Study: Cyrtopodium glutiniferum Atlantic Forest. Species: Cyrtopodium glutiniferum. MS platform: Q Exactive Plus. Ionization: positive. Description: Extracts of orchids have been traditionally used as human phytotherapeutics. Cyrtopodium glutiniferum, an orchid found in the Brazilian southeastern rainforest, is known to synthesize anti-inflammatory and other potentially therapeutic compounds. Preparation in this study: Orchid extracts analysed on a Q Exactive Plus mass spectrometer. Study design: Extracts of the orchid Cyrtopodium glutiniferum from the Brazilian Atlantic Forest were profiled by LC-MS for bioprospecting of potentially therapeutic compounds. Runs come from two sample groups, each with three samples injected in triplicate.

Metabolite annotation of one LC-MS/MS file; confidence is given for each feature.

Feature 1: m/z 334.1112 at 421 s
107.0497   999 <C7H7O+>
108.0531   69
122.0275   402 <C3H8NO2S+>
228.0693   302 <C10H14NO3S+>
229.0726   41
-> Ion C17H20NO4S+, likely [M+H]+ of C17H19NO4S; structure open. (p = 0.99)

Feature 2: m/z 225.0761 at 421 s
91.0549   999 <C7H7+>
92.0583   93
103.0545   42
115.0546   32
117.0703   220
119.0497   401 <C8H7O+>
120.0530   54
145.0652   434
146.0686   65
147.0445   388 <C9H7O2+ (loss of C2H6O3)>
148.0477   41
161.0601   38
164.0470   41
171.0441   43
175.0395   651 <C10H7O3+ (loss of CH6O2)>
176.0429   120
179.0708   154 <C10H11O3+ (loss of CH2O2)>
189.0548   124
192.0421   202 <C10H8O4+•>
207.0658   908 <C11H11O4+ (loss of H2O)>
208.0695   168
208.0977   41
-> Tentative: Sinapic acid (C11H12O5, [M+H]+), COc1cc(C=CC(=O)O)cc(OC)c1O, or a close isomer.

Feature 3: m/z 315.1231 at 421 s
91.0551   126 <C7H7+>
131.0500   139 <C9H7O+>
137.0602   290 <C8H9O2+>
151.0761   116 <C9H11O2+>
161.0601   168 <C10H9O2+>
163.0760   226 <C10H11O2+>
165.0710   100 <C13H9+>
194.0728   290 <C14H10O+•>
205.0650   106 <C15H9O+>
221.0599   199 <C15H9O2+ (loss of C3H10O3)>
222.0678   317 <C15H10O2+•>
225.0909   175
237.0916   219 <C16H13O2+ (loss of C2H6O3)>
253.0860   225
265.0866   706 <C17H13O3+ (loss of CH6O2)>
266.0894   169
267.1028   132 <C17H15O3+ (loss of CH4O2)>
283.0972   443 <C17H15O4+ (loss of CH4O)>
285.1130   361 <C17H17O4+ (loss of CH2O)>
297.1129   941 <C18H17O4+ (loss of H2O)>
298.1155   237
315.1236   999 <precursor>
-> Composition C18H19O5+; not identified further. (p = 1.00)

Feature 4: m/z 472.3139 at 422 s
70.0660   225 <C4H8N+>
72.0816   331 <C4H10N+>
86.0607   234 <C4H8NO+>
86.0972   999 <C5H12N+>
87.0448   257 <C4H7O2+>
91.0548   208 <C7H7+>
97.0292   159 <C5H5O2+>
98.0607   414 <C5H8NO+>
130.0503   264 <C5H8NO3+>
147.0768   567 <C5H11N2O3+>
176.0713   177 <C10H10NO2+>
182.0819   196 <C9H12NO3+>
194.0816   416 <C10H12NO3+>
199.1814   247 <C11H23N2O+>
212.0926   165 <C10H14NO4+>
227.1761   178 <C12H23N2O2+>
230.1029   188 <C10H16NO5+>
246.1456   428 <C10H20N3O4+>
436.1613   172
454.1720   584
455.1757   344
472.3141   344 <precursor>
-> Ion C22H42N5O6+, likely [M+H]+ of C22H41N5O6; structure open. (p = 0.94)

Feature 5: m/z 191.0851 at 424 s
60.0452   32
61.0116   44 <C2H5S+>
72.0452   265 <C3H6NO+>
78.0380   209 <C2H8NS+>
86.0606   32
102.0378   177 <C4H8NS+ (loss of C3H7NO2)>
103.0219   649 <C4H7OS+ (loss of C3H8N2O)>
104.0251   35
105.0704   34
114.0382   135 <C5H8NS+ (loss of C2H7NO2)>
114.0555   999 <C5H8NO2+ (loss of C2H7NS)>
115.0589   69
120.0483   682 <C4H10NOS+ (loss of C3H5NO)>
121.0520   51
131.0643   107 <C5H11N2S+ (loss of C2H4O2)>
132.0482   157 <C5H10NOS+ (loss of C2H5NO)>
133.0653   58
149.0747   447 <C5H13N2OS+ (loss of C2H2O)>
149.0963   42
150.0779   36
174.0583   110 <C7H12NO2S+ (loss of NH3)>
191.0849   495 <precursor>
-> Ion C7H15N2O2S+, likely [M+H]+ of C7H14N2O2S; structure open. (p = 0.89).
Possible structures for C7H14N2O2S [M+H]+ (probability): 21% S-[2-(3-aminopropanoylamino)ethyl] ethanethioate, CC(=O)SCCNC(=O)CCN; 4% CC(=O)NCCC(=O)SCCN (in silico); 75% not listed

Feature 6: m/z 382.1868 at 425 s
70.0660   38
84.0815   999 <C5H10N+>
85.0291   32
85.0848   45
126.0918   21
144.1023   122 <C7H14NO2+>
181.0863   40 <C10H13O3+>
270.1350   22
288.1449   44 <C13H22NO6+ (loss of C6H6O)>
382.1881   509 <precursor>
-> Ion formula probably C19H28NO7+. (p = 0.67)

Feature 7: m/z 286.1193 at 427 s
70.0659   106 <C4H8N+>
85.0654   39
86.0972   156
103.0550   191 <C8H7+>
107.0498   253 <C7H7O+>
110.0719   620 <C5H8N3+>
111.0752   36
116.0709   39
131.0496   999 <C9H7O+>
132.0528   115
135.0809   63 <C9H11O+>
156.0772   160 <C6H10N3O2+>
163.0757   148 <C10H11O2+>
167.0707   351 <C9H11O3+>
174.0878   57
195.1027   105
213.1127   219
240.1138   77 <C14H14N3O+ (loss of CH2O2)>
245.1866   46
251.1299   35
269.1326   60
286.1195   312 <precursor>
-> Ion C15H16N3O3+, likely [M+H]+ of C15H15N3O3; structure open. (p = 0.75)

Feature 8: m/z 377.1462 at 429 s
57.0345   52 <C3H5O+>
61.0294   31 <C2H5O2+>
69.0344   117 <C4H5O+>
71.0134   22 <C3H3O2+>
71.0501   39 <C4H7O+>
73.0291   30 <C3H5O2+>
75.0448   31 <C3H7O2+>
81.0342   35 <C5H5O+>
99.0447   64 <C5H7O2+>
137.0600   22
172.0874   152 <C10H10N3+>
173.0907   20
181.0864   201
200.0823   31 <C11H10N3O+>
216.0774   109 <C11H10N3O2+>
243.0884   698
244.0922   109
359.1355   25
377.1465   999 <precursor>
-> [M+H]+ of Riboflavin (C17H20N4O6); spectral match. Cc1cc2nc3c(=O)[nH]c(=O)nc-3n(CC(O)C(O)C(O)CO)c2cc1C

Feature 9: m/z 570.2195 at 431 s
91.0548   101 <C7H7+>
119.0498   196 <C8H7O+>
133.0653   110 <C9H9O+>
137.0601   999 <C8H9O2+>
138.0634   94
147.0444   184 <C9H7O2+>
149.0601   92 <C9H9O2+>
150.0676   89
151.0762   103 <C9H11O2+>
161.0601   323 <C10H9O2+>
162.0679   374 <C10H10O2+•>
179.0712   126 <C10H11O3+>
201.0550   310 <C12H9O3+>
219.0654   295 <C12H11O4+>
323.0920   150
325.1066   150
343.1182   250
355.1184   395
373.1295   193 <C20H21O7+>
409.1122   350
509.1633   85
525.1598   267
-> Ion C26H36NO13+, likely [M+NH4]+ of C26H32O13; structure open. (p = 0.94).
Possible structures for C26H32O13 [M+NH4]+ (probability): 8% COc1cc(C=CC(=O)O)ccc1OC(CO)C(O)c1ccc(OC2OC(CO)C(O)C(O)C2O)c(OC)c1; 5% COc1cc(C(OC2OC(CO)C(O)C(O)C2O)C(CO)Oc2ccc(C=CC(=O)O)cc2OC)ccc1O (in silico); 87% not listed

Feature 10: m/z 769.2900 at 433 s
70.0659   10
86.0973   8
144.8640   8
185.0434   17 <C6H10NaO5+>
189.0527   365 <C9H10NaO3+>
190.0583   46
194.2275   8
352.1131   17
444.1769   43 <C22H29NaO8+•>
445.1847   291 <C22H30NaO8+>
446.1870   61
591.2123   17 <C20H40NaO18+>
606.2344   33
607.2383   334 <C28H40NaO13+>
608.2394   108
718.9860   9
769.2913   999 <precursor>
-> Ion C34H50NaO18+, likely [M+Na]+ of C34H50O18; structure open. (p = 0.97).
Possible structures for C34H50O18 [M+Na]+ (probability): 22% COc1cc(CC(CO)C(CO)Cc2cc(OC)c(OC3OC(CO)C(O)C(O)C3O)c(OC)c2)cc(OC)c1OC1OC(CO)C(O)C(O)C1O (in silico); 78% not listed

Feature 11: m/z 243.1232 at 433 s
57.0344   61 <C3H5O+>
67.0551   49 <C5H7+>
79.0550   168 <C6H7+>
81.0342   30
81.0706   275 <C6H9+>
95.0499   39
95.0862   448 <C7H11+>
96.0895   49
105.0705   198 <C8H9+>
107.0499   32
109.0654   30
115.0760   26
123.0810   999 <C8H11O+>
124.0843   112
141.0914   180 <C8H13O2+>
151.0758   326 <C9H11O2+ (loss of C3H8O3)>
152.0795   42
169.0863   91 <C9H13O3+ (loss of C3H6O2)>
187.0970   172 <C9H15O4+ (loss of C3H4O)>
188.1001   26
226.0867   36
243.1236   244 <precursor>
-> Composition C12H19O5+; not identified further. (p = 0.99)

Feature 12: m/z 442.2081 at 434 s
70.0660   135
105.0705   113 <C8H9+>
107.0498   82 <C7H7O+>
133.0654   104 <C9H9O+>
151.0760   84 <C9H11O2+>
161.0597   135 <C10H9O2+>
167.0710   407 <C9H11O3+>
175.0758   220 <C11H11O2+>
177.0915   211 <C11H13O2+>
179.0708   430 <C10H11O3+>
189.0909   88
193.0864   999 <C11H13O3+>
194.0892   101
205.0862   306 <C12H13O3+>
209.0815   85 <C11H13O4+>
235.0970   307 <C13H15O4+>
341.1388   103
358.1847   82
359.1495   260
360.1529   72
371.1507   106 <C21H23O6+ (loss of H9NO3)>
377.1602   173 <C20H25O7+ (loss of CH7NO2)>
-> Ion C21H32NO9+, likely [M+NH4]+ of C21H28O9; structure open. (p = 0.98)
